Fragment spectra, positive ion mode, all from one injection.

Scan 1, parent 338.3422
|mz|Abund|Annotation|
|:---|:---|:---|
|55.054|33|C4H7+|
|57.070|34|C4H9+|
|69.070|39|C5H9+|
|71.084|14||
|81.070|23|C6H9+|
|83.086|52|C6H11+|
|85.101|30|C6H13+|
|86.060|33|C4H8NO+|
|86.095|14||
|93.070|38|C7H9+|
|95.086|41|C7H11+|
|97.065|30|C6H9O+|
|97.101|92|C7H13+|
|100.076|35|C5H10NO+|
|107.084|18||
|109.101|45|C8H13+|
|111.080|21|C7H11O+|
|111.117|39|C8H15+|
|112.124|17||
|114.091|45|C6H12NO+|
|121.100|42|C9H13+|
|122.104|13||
|123.117|17|C9H15+|
|125.131|15||
|128.107|33|C7H14NO+|
|135.117|61|C10H15+|
|142.122|25|C8H16NO+ (loss of C14H28)|
|149.132|22|C11H17+ (loss of C11H27NO)|
|149.142|23||
|156.138|15|C9H18NO+ (loss of C13H26)|
|184.170|23|C11H22NO+ (loss of C11H22)|
|198.190|17||
|296.342|13||
|303.306|32|C22H39+ (loss of H2O + NH3)|
|321.317|44||
|338.342|100|C22H44NO+ (precursor)|
Assignment: The ion is C22H44NO+. It comes off at 629 s.

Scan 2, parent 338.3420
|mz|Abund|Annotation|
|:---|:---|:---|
|55.054|30|C4H7+|
|57.070|31|C4H9+|
|69.069|24|C5H9+|
|71.086|22|C5H11+|
|79.053|12|C6H7+|
|81.070|60|C6H9+|
|83.086|100|C6H11+|
|85.101|34|C6H13+|
|86.061|18||
|95.053|12||
|95.086|57|C7H11+|
|97.064|25|C6H9O+|
|97.101|91|C7H13+|
|100.075|37|C5H10NO+|
|107.087|21||
|109.101|21|C8H13+|
|111.082|18||
|111.116|37||
|114.091|28|C6H12NO+|
|121.101|29|C9H13+|
|123.117|14|C9H15+|
|125.095|20||
|125.135|19||
|128.107|22|C7H14NO+|
|135.117|38|C10H15+|
|149.132|15|C11H17+ (loss of C11H27NO)|
|163.150|11||
|165.168|13||
|170.153|15|C10H20NO+ (loss of C12H24)|
|212.201|12|C13H26NO+ (loss of C9H18)|
|268.261|17||
|281.197|13||
|303.304|31|C22H39+ (loss of H2O + NH3)|
|303.317|31||
|321.319|28||
|338.344|98|C22H44NO+ (precursor)|
Assignment: The ion is C22H44NO+. Likely class: Fatty Acyls. It comes off at 631 s.

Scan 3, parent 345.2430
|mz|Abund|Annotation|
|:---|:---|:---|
|69.070|19|C5H9+|
|79.055|13|C6H7+|
|81.069|28|C6H9+|
|91.053|25|C7H7+|
|93.070|37|C7H9+|
|95.085|36|C7H11+|
|105.070|55|C8H9+|
|107.085|45|C8H11+|
|109.064|54|C7H9O+|
|109.101|31|C8H13+|
|119.085|56|C9H11+|
|121.102|26|C9H13+|
|123.081|18||
|131.086|40|C10H11+|
|133.100|59||
|135.114|11||
|145.100|33||
|147.116|50||
|156.091|13||
|157.101|15|C12H13+ (loss of C10H20O3)|
|161.096|14|C11H13O+ (loss of C11H20O2)|
|161.129|20||
|169.104|12||
|175.111|34|C12H15O+ (loss of C10H18O2)|
|185.133|11|C14H17+ (loss of C8H16O3)|
|187.149|43|C14H19+ (loss of C8H14O3)|
|189.126|13||
|189.164|86|C14H21+ (loss of C8H12O3)|
|201.126|14||
|205.156|24||
|205.163|13||
|217.157|24||
|267.210|16|C20H27+ (loss of C2H6O3)|
|285.221|100|C20H29O+ (loss of C2H4O2)|
|286.226|16||
|286.237|16||
Assignment: The ion is C22H33O3+. It comes off at 631 s.

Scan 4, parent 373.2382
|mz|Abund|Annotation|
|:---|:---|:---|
|81.070|19|C6H9+|
|93.070|11|C7H9+|
|95.086|13|C7H11+|
|105.070|23|C8H9+|
|107.087|14||
|109.065|15|C7H9O+|
|109.102|20|C8H13+|
|119.086|19|C9H11+|
|129.069|10|C10H9+|
|131.085|18|C10H11+|
|143.085|43|C11H11+|
|144.089|9||
|145.102|16||
|147.081|12|C10H11O+|
|155.085|13|C12H11+|
|157.102|23|C12H13+|
|159.081|15|C11H11O+|
|159.115|10||
|161.096|15|C11H13O+|
|169.102|12||
|170.107|16||
|174.107|10||
|175.112|11|C12H15O+ (loss of C11H18O3)|
|183.117|14|C14H15+ (loss of C9H18O4)|
|185.132|61|C14H17+ (loss of C9H16O4)|
|186.138|14||
|203.154|9||
|213.127|11|C15H17O+ (loss of C8H16O3)|
|217.159|100|C15H21O+ (loss of C8H12O3)|
|218.160|10||
|218.167|9||
|253.196|9|C19H25+ (loss of C4H8O4)|
|271.215|10||
|281.190|25|C20H25O+ (loss of C3H8O3)|
|281.197|24||
|313.216|17|C21H29O2+ (loss of C2H4O2)|
Assignment: The ion is C23H33O4+. It comes off at 632 s.

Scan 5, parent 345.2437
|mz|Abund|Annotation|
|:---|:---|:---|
|79.055|43|C6H7+|
|81.071|39||
|89.060|19||
|91.054|35|C7H7+|
|93.070|52|C7H9+|
|95.085|56|C7H11+|
|105.070|91|C8H9+|
|107.085|77|C8H11+|
|109.065|93|C7H9O+|
|109.101|63|C8H13+|
|119.086|77|C9H11+|
|121.064|19|C8H9O+|
|121.103|31||
|123.079|19||
|131.086|79|C10H11+|
|133.101|100|C10H13+|
|145.101|74|C11H13+|
|147.116|80|C11H15+ (loss of C11H18O3)|
|147.125|28||
|159.116|34|C12H15+ (loss of C10H18O3)|
|159.934|19||
|160.128|20||
|161.093|28||
|171.118|23|C13H15+ (loss of C9H18O3)|
|173.132|24|C13H17+ (loss of C9H16O3)|
|175.109|34||
|175.120|22||
|182.114|19||
|185.134|19||
|187.153|31||
|189.164|95|C14H21+ (loss of C8H12O3)|
|201.129|19||
|203.146|39||
|215.154|20||
|285.220|67|C20H29O+ (loss of C2H4O2)|
|286.228|26|C20H30O+•|
Assignment: The ion is C22H33O3+. It comes off at 632 s.

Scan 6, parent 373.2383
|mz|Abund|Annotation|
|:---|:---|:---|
|81.069|17|C6H9+|
|93.069|14|C7H9+|
|105.070|20|C8H9+|
|107.086|14|C8H11+|
|109.100|28|C8H13+|
|117.070|12|C9H9+|
|119.086|21|C9H11+|
|121.063|11||
|123.081|20|C8H11O+|
|128.063|11|C10H8+•|
|129.069|14|C10H9+|
|131.087|18||
|142.078|11|C11H10+•|
|143.085|52|C11H11+|
|145.102|11||
|155.083|12||
|156.092|12||
|157.101|19|C12H13+|
|159.081|15|C11H11O+|
|159.116|12|C12H15+|
|161.095|19|C11H13O+|
|170.108|11|C13H14+•|
|175.111|15||
|177.091|16|C11H13O2+ (loss of C12H20O2)|
|183.117|11|C14H15+ (loss of C9H18O4)|
|185.133|85|C14H17+ (loss of C9H16O4)|
|186.135|12||
|195.115|15||
|197.136|12||
|217.159|100|C15H21O+ (loss of C8H12O3)|
|218.159|19||
|239.141|12||
|271.206|16|C19H27O+ (loss of C4H6O3)|
|281.193|28||
|299.201|11|C20H27O2+ (loss of C3H6O2)|
|313.215|24|C21H29O2+ (loss of C2H4O2)|
Assignment: The ion is C23H33O4+. It comes off at 633 s.

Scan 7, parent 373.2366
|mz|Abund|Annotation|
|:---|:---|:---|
|81.070|29|C6H9+|
|95.086|11|C7H11+|
|105.070|16|C8H9+|
|107.086|17|C8H11+|
|109.063|13||
|109.101|22|C8H13+|
|119.085|17|C9H11+|
|121.065|11|C8H9O+|
|123.081|13|C8H11O+|
|129.069|15|C10H9+|
|131.086|15|C10H11+|
|133.102|9|C10H13+|
|135.080|10|C9H11O+|
|142.077|11|C11H10+•|
|143.085|58|C11H11+|
|145.100|12|C11H13+|
|147.080|11|C10H11O+|
|149.096|9|C10H13O+|
|157.102|18||
|159.082|11||
|161.097|15|C11H13O+|
|170.110|14|C13H14+•|
|173.099|11||
|173.134|10||
|174.102|9||
|185.132|77|C14H17+ (loss of C9H16O4)|
|186.137|14||
|187.111|10|C13H15O+ (loss of C10H18O3)|
|203.140|11||
|217.159|100|C15H21O+ (loss of C8H12O3)|
|218.161|15||
|271.210|21||
|281.189|27|C20H25O+ (loss of C3H8O3)|
|299.204|10||
|313.218|20||
|314.217|9||
Assignment: The ion is C23H33O4+. It comes off at 634 s.

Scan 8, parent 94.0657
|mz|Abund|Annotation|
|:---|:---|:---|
|50.016|3|C4H2+•|
|52.030|2||
|53.003|2||
|53.038|12|C4H5+ (loss of C2H3N)|
|60.995|1||
|77.007|1||
|77.040|1||
|78.034|4|C5H4N+ (loss of CH4)|
|79.041|1||
|92.046|1||
|94.065|100|C6H8N+ (precursor)|
Assignment: The ion is C6H8N+. It comes off at 634 s.

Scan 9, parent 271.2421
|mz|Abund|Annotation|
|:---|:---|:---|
|55.054|14|C4H7+|
|67.054|11|C5H7+|
|69.070|26|C5H9+|
|79.054|12|C6H7+ (loss of C14H24)|
|81.070|36|C6H9+ (loss of C14H22)|
|91.054|19|C7H7+ (loss of C13H24)|
|93.070|27|C7H9+ (loss of C13H22)|
|95.085|30|C7H11+ (loss of C13H20)|
|105.070|83|C8H9+ (loss of C12H22)|
|107.085|36|C8H11+ (loss of C12H20)|
|109.101|53|C8H13+ (loss of C12H18)|
|117.071|12||
|119.086|43|C9H11+ (loss of C11H20)|
|121.101|22|C9H13+ (loss of C11H18)|
|123.116|21|C9H15+ (loss of C11H16)|
|131.085|31|C10H11+ (loss of C10H20)|
|133.101|26|C10H13+ (loss of C10H18)|
|135.117|22|C10H15+ (loss of C10H16)|
|143.087|11||
|145.101|34|C11H13+ (loss of C9H18)|
|147.117|38|C11H15+ (loss of C9H16)|
|149.133|23|C11H17+ (loss of C9H14)|
|157.101|17|C12H13+ (loss of C8H18)|
|159.117|48|C12H15+ (loss of C8H16)|
|161.132|34|C12H17+ (loss of C8H14)|
|171.117|15|C13H15+ (loss of C7H16)|
|173.133|100|C13H17+ (loss of C7H14)|
|174.137|11||
|175.147|21|C13H19+ (loss of C7H12)|
|187.147|19||
|199.149|13|C15H19+ (loss of C5H12)|
|201.163|16|C15H21+ (loss of C5H10)|
|215.181|16||
|243.207|15||
|269.229|30||
|271.242|58|C20H31+ (precursor)|
Assignment: The ion is C20H31+. It comes off at 637 s.

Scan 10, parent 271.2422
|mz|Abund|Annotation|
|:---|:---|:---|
|55.055|19|C4H7+|
|67.054|11|C5H7+|
|69.070|40|C5H9+|
|79.054|16|C6H7+ (loss of C14H24)|
|81.070|39|C6H9+ (loss of C14H22)|
|91.054|28|C7H7+ (loss of C13H24)|
|93.070|40|C7H9+ (loss of C13H22)|
|95.085|39|C7H11+ (loss of C13H20)|
|105.070|94|C8H9+ (loss of C12H22)|
|107.086|57|C8H11+ (loss of C12H20)|
|109.101|58|C8H13+ (loss of C12H18)|
|119.086|61|C9H11+ (loss of C11H20)|
|121.101|34|C9H13+ (loss of C11H18)|
|123.117|28|C9H15+ (loss of C11H16)|
|131.085|31|C10H11+ (loss of C10H20)|
|133.101|26|C10H13+ (loss of C10H18)|
|135.117|20|C10H15+ (loss of C10H16)|
|143.085|11|C11H11+ (loss of C9H20)|
|145.101|52|C11H13+ (loss of C9H18)|
|147.117|38|C11H15+ (loss of C9H16)|
|149.132|27|C11H17+ (loss of C9H14)|
|157.101|27|C12H13+ (loss of C8H18)|
|159.117|57|C12H15+ (loss of C8H16)|
|161.133|50|C12H17+ (loss of C8H14)|
|163.148|13|C12H19+ (loss of C8H12)|
|171.117|12|C13H15+ (loss of C7H16)|
|173.132|100|C13H17+ (loss of C7H14)|
|174.136|13||
|175.148|27|C13H19+ (loss of C7H12)|
|187.148|28|C14H19+ (loss of C6H12)|
|199.148|14|C15H19+ (loss of C5H12)|
|201.163|23|C15H21+ (loss of C5H10)|
|215.179|23|C16H23+ (loss of C4H8)|
|243.209|12||
|269.227|30||
|271.242|78|C20H31+ (precursor)|
Assignment: The ion is C20H31+. It comes off at 638 s.

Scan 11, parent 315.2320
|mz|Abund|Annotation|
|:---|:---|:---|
|67.054|23|C5H7+|
|69.070|53|C5H9+|
|81.070|36|C6H9+|
|91.054|60|C7H7+|
|93.070|41|C7H9+|
|95.085|34|C7H11+|
|105.070|100|C8H9+|
|107.086|30|C8H11+|
|109.065|90|C7H9O+|
|109.102|89|C8H13+|
|117.070|23|C9H9+ (loss of C12H22O2)|
|119.085|66|C9H11+ (loss of C12H20O2)|
|121.065|21|C8H9O+ (loss of C13H22O)|
|131.085|93|C10H11+ (loss of C11H20O2)|
|133.101|23|C10H13+ (loss of C11H18O2)|
|135.080|20|C9H11O+ (loss of C12H20O)|
|137.096|20|C9H13O+ (loss of C12H18O)|
|143.085|29|C11H11+ (loss of C10H20O2)|
|145.101|95|C11H13+ (loss of C10H18O2)|
|155.088|20||
|157.101|26|C12H13+ (loss of C9H18O2)|
|159.117|24|C12H15+ (loss of C9H16O2)|
|161.132|24|C12H17+ (loss of C9H14O2)|
|163.111|20|C11H15O+ (loss of C10H16O)|
|173.096|28|C12H13O+ (loss of C9H18O)|
|187.148|96|C14H19+ (loss of C7H12O2)|
|188.152|25||
|199.111|19|C14H15O+ (loss of C7H16O)|
|209.132|21||
|214.137|38||
|215.146|49||
|219.173|25|C15H23O+ (loss of C6H8O)|
|227.142|38|C16H19O+ (loss of C5H12O)|
|247.171|30||
|259.169|68|C17H23O2+ (loss of C4H8)|
|283.205|42|C20H27O+ (loss of CH4O)|
Assignment: The ion is C21H31O2+. It comes off at 638 s.

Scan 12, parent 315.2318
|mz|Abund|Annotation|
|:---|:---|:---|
|69.070|64|C5H9+|
|79.054|18|C6H7+|
|81.070|29|C6H9+|
|91.054|48|C7H7+|
|93.069|41|C7H9+|
|95.085|25|C7H11+|
|105.070|62|C8H9+|
|107.085|39|C8H11+|
|109.065|66|C7H9O+|
|109.101|68|C8H13+|
|117.069|18|C9H9+ (loss of C12H22O2)|
|119.085|62|C9H11+ (loss of C12H20O2)|
|121.065|15|C8H9O+ (loss of C13H22O)|
|129.070|18|C10H9+ (loss of C11H22O2)|
|131.086|77|C10H11+ (loss of C11H20O2)|
|133.101|15|C10H13+ (loss of C11H18O2)|
|137.096|25|C9H13O+ (loss of C12H18O)|
|141.127|16|C9H17O+ (loss of C12H14O)|
|143.085|29|C11H11+ (loss of C10H20O2)|
|145.101|72|C11H13+ (loss of C10H18O2)|
|157.100|16||
|159.116|26|C12H15+ (loss of C9H16O2)|
|161.133|15|C12H17+ (loss of C9H14O2)|
|171.116|19|C13H15+ (loss of C8H16O2)|
|173.094|25||
|187.148|100|C14H19+ (loss of C7H12O2)|
|188.153|18||
|197.134|19||
|201.128|19|C14H17O+ (loss of C7H14O)|
|214.134|29|C15H18O+•|
|215.144|46|C15H19O+ (loss of C6H12O)|
|227.142|28|C16H19O+ (loss of C5H12O)|
|247.174|20||
|259.169|80|C17H23O2+ (loss of C4H8)|
|265.195|15|C20H25+ (loss of CH6O2)|
|283.204|39|C20H27O+ (loss of CH4O)|
Assignment: The ion is C21H31O2+. It comes off at 640 s.

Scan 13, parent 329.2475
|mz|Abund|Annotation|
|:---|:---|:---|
|81.070|19|C6H9+|
|93.069|28|C7H9+|
|95.087|23||
|105.071|43||
|107.086|31|C8H11+|
|109.101|100|C8H13+|
|110.106|11||
|119.085|45|C9H11+|
|121.101|26|C9H13+|
|131.085|20|C10H11+ (loss of C12H22O2)|
|133.102|14||
|143.086|35|C11H11+ (loss of C11H22O2)|
|144.087|12||
|145.102|29||
|147.117|40|C11H15+ (loss of C11H18O2)|
|148.125|10||
|149.133|12|C11H17+ (loss of C11H16O2)|
|157.101|39|C12H13+ (loss of C10H20O2)|
|158.108|17||
|159.116|21|C12H15+ (loss of C10H18O2)|
|161.133|31|C12H17+ (loss of C10H16O2)|
|169.109|11||
|171.117|23|C13H15+ (loss of C9H18O2)|
|173.133|16|C13H17+ (loss of C9H16O2)|
|175.147|20|C13H19+ (loss of C9H14O2)|
|185.132|28|C14H17+ (loss of C8H16O2)|
|187.147|27||
|199.151|30||
|200.161|12||
|201.164|10|C15H21+ (loss of C7H12O2)|
|213.164|41|C16H21+ (loss of C6H12O2)|
|213.167|37||
|214.173|10||
|227.180|15|C17H23+ (loss of C5H10O2)|
|269.227|44|C20H29+ (loss of C2H4O2)|
|270.228|11||
Assignment: The ion is C22H33O2+. It comes off at 641 s.

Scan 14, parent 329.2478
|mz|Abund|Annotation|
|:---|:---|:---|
|81.069|17|C6H9+|
|91.054|18|C7H7+|
|93.070|22|C7H9+|
|95.086|41|C7H11+|
|105.071|46|C8H9+|
|107.086|23|C8H11+|
|109.101|100|C8H13+|
|110.106|11||
|119.086|31|C9H11+|
|121.102|25|C9H13+|
|123.117|11|C9H15+|
|131.084|23||
|133.100|16|C10H13+ (loss of C12H20O2)|
|135.115|12||
|143.085|23|C11H11+ (loss of C11H22O2)|
|145.102|32|C11H13+ (loss of C11H20O2)|
|147.115|27||
|157.101|41|C12H13+ (loss of C10H20O2)|
|158.105|13||
|159.117|31|C12H15+ (loss of C10H18O2)|
|161.133|14|C12H17+ (loss of C10H16O2)|
|171.118|27|C13H15+ (loss of C9H18O2)|
|173.133|17|C13H17+ (loss of C9H16O2)|
|175.149|15|C13H19+ (loss of C9H14O2)|
|185.131|19||
|185.138|19||
|187.148|15|C14H19+ (loss of C8H14O2)|
|199.148|38|C15H19+ (loss of C7H14O2)|
|200.157|11|C15H20+•|
|201.162|17||
|213.164|34|C16H21+ (loss of C6H12O2)|
|214.173|18|C16H22+•|
|227.178|14|C17H23+ (loss of C5H10O2)|
|269.227|61|C20H29+ (loss of C2H4O2)|
|270.230|18||
|287.234|11||
Assignment: The ion is C22H33O2+. It comes off at 642 s.

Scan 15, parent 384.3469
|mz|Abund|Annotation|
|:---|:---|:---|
|57.071|9||
|69.069|18|C5H9+|
|71.089|9||
|83.050|9||
|83.086|24|C6H11+|
|85.103|12||
|86.060|9|C4H8NO+|
|93.069|12|C7H9+|
|95.084|21||
|97.065|12|C6H9O+|
|97.101|33|C7H13+|
|100.075|13|C5H10NO+|
|107.085|12|C8H11+|
|109.103|22||
|111.082|12||
|111.119|9||
|112.123|8||
|114.091|14|C6H12NO+|
|121.103|12||
|125.131|8||
|128.107|14|C7H14NO+|
|132.101|8|C6H14NO2+|
|135.118|13|C10H15+|
|149.130|11||
|153.137|11||
|165.170|10||
|198.184|9|C12H24NO+ (loss of C11H22O2)|
|199.143|8||
|226.219|8||
|268.276|9||
|303.305|20|C22H39+ (loss of CH7NO3)|
|321.317|26||
|321.330|33||
|334.310|9|C22H40NO+ (loss of CH6O2)|
|338.340|100|C22H44NO+ (loss of CH2O2)|
|339.342|23||
Assignment: The ion is C23H46NO3+. It comes off at 654 s.

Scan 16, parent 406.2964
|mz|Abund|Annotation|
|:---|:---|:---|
|69.069|9|C5H9+|
|81.070|36|C6H9+|
|91.055|8|C7H7+|
|93.070|11|C7H9+|
|95.086|23|C7H11+|
|105.070|37|C8H9+|
|107.085|18|C8H11+|
|109.101|44|C8H13+|
|119.086|25|C9H11+|
|121.102|13||
|123.118|14|C9H15+|
|131.085|37|C10H11+|
|132.088|10||
|133.102|28|C10H13+|
|135.118|13|C10H15+|
|143.085|15|C11H11+|
|145.101|33|C11H13+|
|147.118|21||
|151.150|5||
|157.101|28|C12H13+|
|159.117|29|C12H15+|
|161.131|18||
|171.116|15|C13H15+|
|173.132|16|C13H17+|
|175.149|13|C13H19+|
|185.133|15|C14H17+|
|187.147|9||
|189.164|7|C14H21+|
|199.148|24|C15H19+|
|200.156|6||
|201.166|8||
|213.164|40|C16H21+ (loss of C8H19NO4)|
|214.169|7||
|227.176|9||
|269.226|100|C20H29+ (loss of C4H11NO4)|
|270.230|19||
Assignment: Likely formula C24H36O4 ([M+NH4]+, ion C24H40NO4+). Likely class: Prenol lipids. It comes off at 656 s.

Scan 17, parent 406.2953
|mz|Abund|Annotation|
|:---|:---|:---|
|69.070|10|C5H9+|
|81.070|29|C6H9+|
|91.054|7|C7H7+|
|93.070|20|C7H9+|
|95.085|26|C7H11+|
|105.070|29|C8H9+|
|107.085|16|C8H11+|
|109.101|43|C8H13+|
|119.085|19|C9H11+|
|121.101|15|C9H13+|
|123.117|15|C9H15+|
|131.085|35|C10H11+|
|133.100|25|C10H13+|
|135.116|9|C10H15+|
|143.084|15||
|145.102|35|C11H13+|
|147.117|16|C11H15+|
|157.101|35|C12H13+|
|158.105|5||
|159.116|24|C12H15+|
|161.133|19|C12H17+|
|171.117|15|C13H15+|
|173.132|19|C13H17+|
|175.148|13|C13H19+|
|185.131|19||
|187.148|14|C14H19+|
|189.164|7|C14H21+|
|199.149|23|C15H19+|
|200.156|8||
|201.165|7|C15H21+|
|213.164|42|C16H21+ (loss of C8H19NO4)|
|214.167|9||
|227.182|7||
|269.226|100|C20H29+ (loss of C4H11NO4)|
|270.231|18||
|360.330|5||
Assignment: Likely formula C24H36O4 ([M+NH4]+, ion C24H40NO4+). Likely class: Prenol lipids. It comes off at 657 s.

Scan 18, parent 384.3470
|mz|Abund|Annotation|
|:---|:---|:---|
|55.054|4||
|57.070|6|C4H9+|
|69.070|7|C5H9+|
|71.085|5|C5H11+|
|79.054|3||
|81.070|6|C6H9+|
|83.086|17|C6H11+|
|86.060|6|C4H8NO+|
|93.070|6|C7H9+|
|95.086|11|C7H11+|
|97.065|5|C6H9O+|
|97.101|18|C7H13+|
|100.075|7|C5H10NO+|
|107.085|5|C8H11+|
|109.101|5|C8H13+|
|111.079|9|C7H11O+|
|111.117|10|C8H15+|
|114.091|9|C6H12NO+|
|121.102|8|C9H13+|
|123.117|3||
|125.095|3||
|125.133|5||
|128.106|6|C7H14NO+|
|135.117|8|C10H15+|
|139.111|5|C9H15O+|
|142.122|5||
|149.133|6|C11H17+|
|156.140|4||
|170.151|3||
|184.170|3||
|198.187|4||
|303.305|8|C22H39+ (loss of CH7NO3)|
|321.317|16|C22H41O+ (loss of CH5NO2)|
|322.324|3||
|338.341|100|C22H44NO+ (loss of CH2O2)|
|339.347|25||
Assignment: Likely formula C23H45NO3 ([M+H]+, ion C23H46NO3+). It comes off at 659 s.
Structure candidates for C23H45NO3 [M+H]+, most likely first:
  0.09 23-amino-23-oxotricosanoic acid, NC(=O)CCCCCCCCCCCCCCCCCCCCCC(=O)O
  0.05 2-amino-8-oxotricosanoic acid, CCCCCCCCCCCCCCCC(=O)CCCCCC(N)C(=O)O
  0.86 other

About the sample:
Source: Dictyotales
MS platform: UHPLC-ESI-MS qTof
Preparation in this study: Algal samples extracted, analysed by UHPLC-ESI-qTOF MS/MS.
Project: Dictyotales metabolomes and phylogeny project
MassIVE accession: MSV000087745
